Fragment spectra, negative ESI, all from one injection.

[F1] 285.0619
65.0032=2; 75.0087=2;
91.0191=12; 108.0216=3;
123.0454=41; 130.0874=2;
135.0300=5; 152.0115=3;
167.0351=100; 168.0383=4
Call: Ion C12H13O8-, likely [M-H]- of C12H14O8; structure open. Class: Benzene and substituted derivatives. Energy setting: 27.5.
Candidates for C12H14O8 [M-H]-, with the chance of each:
- 10% COc1cc(C(=O)OC(C(=O)O)C(O)CO)ccc1O (in silico)
- 90% none of these
Annotated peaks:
- 123.0454 C7H7O2-
- 135.0300 C4H7O5-
- 167.0351 C8H7O4-

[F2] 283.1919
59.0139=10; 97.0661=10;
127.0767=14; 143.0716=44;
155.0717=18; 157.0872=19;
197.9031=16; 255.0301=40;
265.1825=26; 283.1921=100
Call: Composition C16H27O4-; not identified further. Energy setting: 27.5.
Annotated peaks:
- 59.0139 C2H3O2-
- 97.0661 C6H9O-
- 127.0767 C7H11O2-
- 143.0716 C7H11O3-
- 155.0717 C8H11O3-
- 157.0872 C8H13O3-
- 265.1825 C16H25O3- (loss of H2O)
- 283.1921 C16H27O4- precursor

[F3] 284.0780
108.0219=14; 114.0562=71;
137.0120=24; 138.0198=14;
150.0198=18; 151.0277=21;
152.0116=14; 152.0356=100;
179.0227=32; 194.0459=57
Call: Tentative composition C12H14NO7-. Energy setting: 27.5.
Annotated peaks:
- 108.0219 C6H4O2-•
- 114.0562 C5H8NO2-
- 138.0198 C6H4NO3-
- 150.0198 C7H4NO3-
- 151.0277 C7H5NO3-•
- 152.0116 C7H4O4-•
- 152.0356 C7H6NO3-
- 179.0227 C8H5NO4-•
- 194.0459 C9H8NO4- (loss of C3H6O3)

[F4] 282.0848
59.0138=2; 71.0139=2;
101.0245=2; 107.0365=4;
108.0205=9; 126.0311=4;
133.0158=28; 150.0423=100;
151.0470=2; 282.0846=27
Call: Putatively Guanosine (C10H13N5O5, [M-H]-): C(O)C1OC(n2cnc3c(=O)nc(N)[nH]c32)C(O)C1O. Class: Nucleosides, nucleotides, and analogues / Purine nucleosides. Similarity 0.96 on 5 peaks. Energy setting: 27.5.
Annotated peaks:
- 107.0365 C4H3N4-
- 108.0205 C4H2N3O-
- 126.0311 C4H4N3O2-
- 150.0423 C5H4N5O-
- 282.0846 C10H12N5O5- precursor

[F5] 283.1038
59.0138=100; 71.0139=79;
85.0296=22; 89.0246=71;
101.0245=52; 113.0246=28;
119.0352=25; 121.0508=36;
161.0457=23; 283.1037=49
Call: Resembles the [M-H]- spectrum of Trehalose (OCC1OC(OC2OC(CO)C(O)C(O)C2O)C(O)C(O)C1O, m/z 341.1089); the precursor differs by -C2H2O2. That gives C10H20O9 ([M-H]-). Energy setting: 27.5.
Annotated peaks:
- 59.0138 C2H3O2-
- 71.0139 C3H3O2-
- 85.0296 C4H5O2-
- 89.0246 C3H5O3-
- 101.0245 C4H5O3-
- 113.0246 C5H5O3-
- 119.0352 C4H7O4-
- 121.0508 C4H9O4-
- 161.0457 C6H9O5-
- 283.1037 C10H19O9- precursor

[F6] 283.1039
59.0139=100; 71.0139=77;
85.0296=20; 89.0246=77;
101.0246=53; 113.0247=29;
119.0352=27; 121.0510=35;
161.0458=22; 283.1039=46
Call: Level 3: related to the [M-H]- ion of Trehalose, OCC1OC(OC2OC(CO)C(O)C(O)C2O)C(O)C(O)C1O, with -C2H2O2 (-58.0055 Da). So [M-H]- of C10H20O9. Energy setting: 27.5.
Annotated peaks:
- 59.0139 C2H3O2-
- 71.0139 C3H3O2-
- 85.0296 C4H5O2-
- 89.0246 C3H5O3-
- 101.0246 C4H5O3-
- 113.0247 C5H5O3-
- 119.0352 C4H7O4-
- 121.0510 C4H9O4-
- 161.0458 C6H9O5-
- 283.1039 C10H19O9- precursor

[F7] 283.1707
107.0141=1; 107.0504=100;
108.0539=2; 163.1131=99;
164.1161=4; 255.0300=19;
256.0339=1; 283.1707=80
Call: Ion C19H23O2-, likely [M-H]- of C19H24O2; structure open. Class: Benzene and substituted derivatives. Energy setting: 27.5.
Candidates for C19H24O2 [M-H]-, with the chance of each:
- 38% Cc1ccc(O)c(Cc2cc(C)cc(C(C)(C)C)c2O)c1
- 62% none of these
Annotated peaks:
- 107.0504 C7H7O-
- 163.1131 C11H15O-
- 283.1707 C19H23O2- precursor

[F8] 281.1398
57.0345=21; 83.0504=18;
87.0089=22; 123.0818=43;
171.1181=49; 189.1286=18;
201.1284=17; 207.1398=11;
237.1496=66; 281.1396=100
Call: Ion C15H21O5-, likely [M-H]- of C15H22O5; structure open. Energy setting: 27.5.
Candidates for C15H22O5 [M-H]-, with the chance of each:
- 43% CC(C=CC1(O)C2(C)COC1(C)CC(O)C2)=CC(=O)O
- 9% CC(C=CC1CC2(CO2)CC(CC(=O)O)O1)=CCCO
- 48% none of these
Annotated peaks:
- 57.0345 C3H5O-
- 83.0504 C5H7O-
- 87.0089 C3H3O3-
- 123.0818 C8H11O-
- 171.1181 C13H15-
- 189.1286 C13H17O- (loss of C2H4O4)
- 201.1284 C14H17O- (loss of CH4O4)
- 207.1398 C13H19O2- (loss of C2H2O3)
- 237.1496 C14H21O3- (loss of CO2)
- 281.1396 C15H21O5- precursor

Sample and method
Species named by the depositors: Platycodon grandiflorus
MS platform: Q Exactive
Study: Reference metabolome of Platycodon grandiflorus, several tissues, redundant spectra removed
